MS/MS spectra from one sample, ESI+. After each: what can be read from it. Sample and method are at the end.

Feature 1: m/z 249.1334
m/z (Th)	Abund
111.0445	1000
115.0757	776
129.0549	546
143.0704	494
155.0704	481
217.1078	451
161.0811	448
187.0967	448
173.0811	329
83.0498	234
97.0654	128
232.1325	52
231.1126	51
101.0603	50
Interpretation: C11H21O6+; most likely C11H20O6 as [M+H]+. No structure assigned. It comes off at 287 s.
Chance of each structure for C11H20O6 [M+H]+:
6-O-[2-(2-hydroxyethoxy)ethyl] 1-O-methyl hexanedioate, COC(=O)CCCCC(=O)OCCOCCO (in silico): 0.13
O=C(O)CCCCCC(=O)OCCOCCO (in silico): 0.04
something else: 0.83
Peak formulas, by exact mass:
83.0498 C5H7O+
97.0654 C6H9O+
101.0603 C5H9O2+
111.0445 C6H7O2+
115.0757 C6H11O2+
129.0549 C6H9O3+
143.0704 C7H11O3+
155.0704 C8H11O3+ (C3H10O3 lost)
161.0811 C7H13O4+ (C4H8O2 lost)
173.0811 C8H13O4+ (C3H8O2 lost)
187.0967 C9H15O4+ (C2H6O2 lost)
217.1078 C10H17O5+ (CH4O lost)

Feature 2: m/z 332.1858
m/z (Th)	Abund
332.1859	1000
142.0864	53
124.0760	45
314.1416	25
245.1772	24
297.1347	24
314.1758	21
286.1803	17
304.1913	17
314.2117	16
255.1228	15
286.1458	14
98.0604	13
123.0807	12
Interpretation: Composition C19H26NO4+; not identified further. It comes off at 294 s.
Peak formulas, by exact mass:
98.0604 C5H8NO+
123.0807 C8H11O+
124.0760 C7H10NO+
142.0864 C7H12NO2+
245.1772 C16H23NO+•
286.1458 C17H20NO3+ (C2H6O lost)
286.1803 C18H24NO2+ (CH2O2 lost)
304.1913 C18H26NO3+ (CO lost)
314.1758 C19H24NO3+ (H2O lost)
332.1859 precursor

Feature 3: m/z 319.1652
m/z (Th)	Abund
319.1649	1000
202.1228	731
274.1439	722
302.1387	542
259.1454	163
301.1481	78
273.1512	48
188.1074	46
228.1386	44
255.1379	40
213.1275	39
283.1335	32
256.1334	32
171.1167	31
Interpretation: Ion formula probably C17H23N2O4+. It comes off at 296 s.
Peak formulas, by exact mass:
171.1167 C13H15+
188.1074 C12H14NO+
202.1228 C13H16NO+
213.1275 C15H17O+
228.1386 C15H18NO+ (C2H5NO3 lost)
256.1334 C16H18NO2+ (CH5NO2 lost)
259.1454 C15H19N2O2+ (C2H4O2 lost)
274.1439 C16H20NO3+ (CH3NO lost)
302.1387 C17H20NO4+ (NH3 lost)
319.1649 precursor

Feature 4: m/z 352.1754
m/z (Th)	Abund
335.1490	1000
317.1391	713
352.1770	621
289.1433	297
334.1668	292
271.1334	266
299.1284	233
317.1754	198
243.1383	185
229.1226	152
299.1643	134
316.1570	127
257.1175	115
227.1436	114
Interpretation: Composition C18H26NO6+; not identified further. It comes off at 298 s.
Peak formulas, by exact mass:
227.1436 C16H19O+
229.1226 C15H17O2+
243.1383 C16H19O2+
257.1175 C16H17O3+ (C2H9NO3 lost)
271.1334 C17H19O3+ (CH7NO3 lost)
289.1433 C17H21O4+ (CH5NO2 lost)
299.1284 C18H19O4+ (2 H2O + NH3 lost)
317.1391 C18H21O5+ (H2O + NH3 lost)
334.1668 C18H24NO5+ (H2O lost)
335.1490 C18H23O6+ (NH3 lost)
352.1770 precursor

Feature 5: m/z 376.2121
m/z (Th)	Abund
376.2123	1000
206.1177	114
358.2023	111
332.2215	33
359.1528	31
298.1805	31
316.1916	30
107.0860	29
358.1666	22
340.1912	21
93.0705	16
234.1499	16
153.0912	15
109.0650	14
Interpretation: Composition C21H30NO5+; not identified further. It comes off at 298 s.
Peak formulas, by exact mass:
93.0705 C7H9+
107.0860 C8H11+
109.0650 C7H9O+
153.0912 C9H13O2+
206.1177 C12H16NO2+
234.1499 C14H20NO2+
298.1805 C19H24NO2+ (C2H6O3 lost)
316.1916 C19H26NO3+ (C2H4O2 lost)
340.1912 C21H26NO3+ (2 H2O lost)
358.2023 C21H28NO4+ (H2O lost)
376.2123 precursor

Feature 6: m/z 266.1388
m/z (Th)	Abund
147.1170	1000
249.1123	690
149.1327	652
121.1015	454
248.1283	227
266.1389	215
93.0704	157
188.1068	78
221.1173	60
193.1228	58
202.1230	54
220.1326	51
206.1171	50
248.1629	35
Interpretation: Composition C14H20NO4+; not identified further. It comes off at 302 s.
Peak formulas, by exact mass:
93.0704 C7H9+
121.1015 C9H13+
147.1170 C11H15+
149.1327 C11H17+
188.1068 C12H14NO+ (C2H6O3 lost)
193.1228 C12H17O2+ (C2H3NO2 lost)
202.1230 C13H16NO+ (CH2O2 + H2O lost)
221.1173 C13H17O3+ (CH3NO lost)
248.1283 C14H18NO3+ (H2O lost)
249.1123 C14H17O4+ (NH3 lost)
266.1389 precursor

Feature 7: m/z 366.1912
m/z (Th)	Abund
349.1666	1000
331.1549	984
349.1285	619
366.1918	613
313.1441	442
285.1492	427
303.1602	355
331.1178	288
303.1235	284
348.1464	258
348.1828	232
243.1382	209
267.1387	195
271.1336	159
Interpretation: Composition C19H28NO6+; not identified further. It comes off at 306 s.
Peak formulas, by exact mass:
243.1382 C16H19O2+
267.1387 C18H19O2+ (CH9NO4 lost)
271.1336 C17H19O3+ (C2H9NO3 lost)
285.1492 C18H21O3+ (CH7NO3 lost)
303.1235 C17H19O5+ (C2H9NO lost)
303.1602 C18H23O4+ (CH5NO2 lost)
313.1441 C19H21O4+ (2 H2O + NH3 lost)
331.1549 C19H23O5+ (H2O + NH3 lost)
348.1828 C19H26NO5+ (H2O lost)
349.1666 C19H25O6+ (NH3 lost)
366.1918 precursor

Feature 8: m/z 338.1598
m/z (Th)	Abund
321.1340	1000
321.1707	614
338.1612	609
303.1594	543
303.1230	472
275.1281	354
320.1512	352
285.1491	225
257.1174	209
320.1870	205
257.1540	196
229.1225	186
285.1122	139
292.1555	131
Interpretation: Composition C17H24NO6+; not identified further. It comes off at 308 s.
Peak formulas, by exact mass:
229.1225 C15H17O2+
257.1174 C16H17O3+ (CH7NO3 lost)
275.1281 C16H19O4+ (CH5NO2 lost)
285.1122 C17H17O4+ (2 H2O + NH3 lost)
292.1555 C16H22NO4+ (CH2O2 lost)
303.1230 C17H19O5+ (H2O + NH3 lost)
320.1512 C17H22NO5+ (H2O lost)
321.1340 C17H21O6+ (NH3 lost)
338.1612 precursor

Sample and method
Source given for the study: environmental samples
Acquired on: Q Exactive
Preparation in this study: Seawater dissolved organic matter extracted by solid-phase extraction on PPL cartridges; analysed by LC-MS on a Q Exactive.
Sample: material: seawater dissolved organic matter; setting: California Current Ecosystem, open ocean; extract: solid-phase extraction, PPL cartridge
Dataset: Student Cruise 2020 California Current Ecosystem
